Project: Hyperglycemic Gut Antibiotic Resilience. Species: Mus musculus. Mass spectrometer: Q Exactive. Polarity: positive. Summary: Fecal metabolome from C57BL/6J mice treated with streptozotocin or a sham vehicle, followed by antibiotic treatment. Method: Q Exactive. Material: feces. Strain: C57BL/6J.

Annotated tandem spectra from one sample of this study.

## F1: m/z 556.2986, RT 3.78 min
	55.0545 ... 3.1
	56.0496 ... 3.2
	70.0651 ... 82.2 C4H8N+
	72.0807 ... 34.5 C4H10N+
	74.0600 ... 26.2 C3H8NO+
	116.0705 ... 17.7 C5H10NO2+
	126.0549 ... 5.6 C6H8NO2+
	139.0867 ... 2.8
	167.0816 ... 7.4 C8H11N2O2+
	209.0919 ... 9.7 C10H13N2O3+
	213.1232 ... 100.0 C10H17N2O3+
	227.1024 ... 9.6 C10H15N2O4+
	245.1127 ... 3.8
	298.1750 ... 2.8
	316.1866 ... 2.7
	326.1709 ... 7.8 C15H24N3O5+
	344.1812 ... 4.8 C15H26N3O6+
Call: C25H42N5O9+; most likely C25H41N5O9 as [M+H]+. No structure assigned. Confidence 0.99.
Possible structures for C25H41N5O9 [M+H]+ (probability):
  0.20 CC(=O)NC(C(=O)NC(C(=O)NC(C(=O)N1CCCC1C(=O)N1CCCC1C(=O)O)C(C)C)C(C)O)C(C)O (in silico)
  0.80 not listed

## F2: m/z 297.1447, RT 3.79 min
	67.0544 ... 4.3 C5H7+
	69.0700 ... 4.5 C5H9+
	84.0807 ... 35.1 C5H10N+
	85.0649 ... 4.0 C5H9O+
	86.0964 ... 4.8 C5H12N+
	108.0442 ... 4.6 C6H6NO+
	110.0602 ... 4.6 C6H8NO+
	114.0661 ... 6.1
	126.0548 ... 29.3 C6H8NO2+
	130.0861 ... 7.9 C6H12NO2+
	134.0965 ... 3.7 C9H12N+
	148.1120 ... 11.6 C10H14N+
	150.0921 ... 4.4 C9H12NO+
	164.1066 ... 7.9 C10H14NO+
	166.0500 ... 5.9 C8H8NO3+
	182.1290 ... 6.0
	188.0709 ... 3.6 C11H10NO2+
	191.1177 ... 6.0 C11H15N2O+
	192.1013 ... 11.9 C11H14NO2+
	201.1152 ... 3.7 C13H15NO+•
	251.1386 ... 27.9 C13H19N2O3+
	255.1341 ... 7.0 C12H19N2O4+
	264.0508 ... 6.1
	269.1489 ... 9.4 C13H21N2O4+
	279.0733 ... 20.1
	279.1344 ... 4.1 C14H19N2O4+
	282.0794 ... 7.5
	297.1446 ... 100.0 precursor
Call: C14H21N2O5+; most likely C14H20N2O5 as [M+H]+. No structure assigned. Confidence 0.75.

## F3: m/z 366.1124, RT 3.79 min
	70.0653 ... 5.8 C4H8N+
	84.0807 ... 19.8 C5H10N+
	85.0395 ... 3.4
	86.0964 ... 2.9
	87.0263 ... 4.6 C4H7S+
	113.0346 ... 12.3 C4H5N2O2+
	114.0372 ... 52.3 C5H8NS+
	116.0706 ... 3.2
	120.0806 ... 2.7
	121.0648 ... 2.1
	123.0441 ... 6.5 C7H7O2+
	130.0866 ... 2.6
	131.0490 ... 3.8
	142.0317 ... 2.1
	149.0594 ... 14.8 C9H9O2+
	160.0426 ... 100.0 C6H10NO2S+
	161.0596 ... 26.3 C10H9O2+
	191.0695 ... 2.9
	195.0640 ... 2.2
	207.0761 ... 5.9 C10H11N2O3+
	221.0807 ... 14.2 C12H13O4+
	313.1062 ... 6.9
Call: C16H20N3O5S+; most likely C16H19N3O5S as [M+H]+. No structure assigned. Confidence 0.93.
Possible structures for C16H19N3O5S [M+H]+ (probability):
  0.18 amoxicillin diketopiperazine, CC1(C)SC(C2NC(=O)C(c3ccc(O)cc3)NC2=O)NC1C(=O)O
  0.82 not listed

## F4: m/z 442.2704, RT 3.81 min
	58.0653 ... 3.1
	70.0652 ... 4.0 C4H8N+
	72.0808 ... 67.1 C4H10N+
	84.0809 ... 5.5 C5H10N+
	86.0964 ... 2.0
	100.0758 ... 5.3 C5H10NO+
	107.0491 ... 63.4 C7H7O+
	112.1119 ... 4.9 C7H14N+
	116.0703 ... 2.0
	121.0648 ... 2.0
	149.0596 ... 10.5 C9H9O2+
	205.1336 ... 17.7 C12H17N2O+
	206.1174 ... 88.5 C12H16NO2+
	220.1334 ... 6.1 C13H18NO2+
	276.2068 ... 5.2 C16H26N3O+
	277.1908 ... 6.4 C16H25N2O2+
	294.2182 ... 3.8 C16H28N3O2+
	425.2427 ... 6.3 C25H33N2O4+
	442.2696 ... 100.0 precursor
Call: C25H36N3O4+; most likely C25H35N3O4 as [M+H]+. No structure assigned. Confidence 0.98.
Possible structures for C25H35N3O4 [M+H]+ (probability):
  0.17 NCCCCN(CCCNC(=O)CCc1ccc(O)cc1)C(=O)CCc1ccc(O)cc1 (in silico)
  0.03 O=C(CCc1ccc(O)cc1)NCCCCNCCCNC(=O)CCc1ccc(O)cc1 (in silico)
  0.80 not listed

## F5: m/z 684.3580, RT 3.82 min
	56.0497 ... 4.9 C3H6N+
	70.0651 ... 99.5 C4H8N+
	72.0808 ... 6.0 C4H10N+
	74.0600 ... 38.1 C3H8NO+
	84.0442 ... 13.1 C4H6NO+
	84.0808 ... 7.8 C5H10N+
	86.0602 ... 2.5
	86.0965 ... 5.3 C5H12N+
	101.0708 ... 9.4 C4H9N2O+
	110.0713 ... 2.2
	116.0705 ... 24.4 C5H10NO2+
	119.0816 ... 9.2 C4H11N2O2+
	126.0550 ... 3.9
	139.0865 ... 2.7
	144.0656 ... 6.2 C6H10NO3+
	167.0815 ... 9.5 C8H11N2O2+
	184.1080 ... 3.5
	209.0916 ... 11.2 C10H13N2O3+
	212.1025 ... 3.9
	213.1232 ... 100.0 C10H17N2O3+
	226.1184 ... 6.8 C10H16N3O3+
	227.1028 ... 6.5 C10H15N2O4+
	230.1133 ... 11.6 C9H16N3O4+
	244.1288 ... 3.2
	337.1498 ... 7.7
	355.1597 ... 6.7
	373.1709 ... 23.0
	472.2392 ... 15.8 C20H34N5O8+
Call: C30H50N7O11+; most likely C30H49N7O11 as [M+H]+. No structure assigned. Confidence 0.92.
Possible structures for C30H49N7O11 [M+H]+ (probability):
  0.20 CC(=O)NC(C(=O)NC(C(=O)NC(CCC(N)=O)C(=O)NC(C(=O)N1CCCC1C(=O)N1CCCC1C(=O)O)C(C)C)C(C)O)C(C)O (in silico)
  0.80 not listed
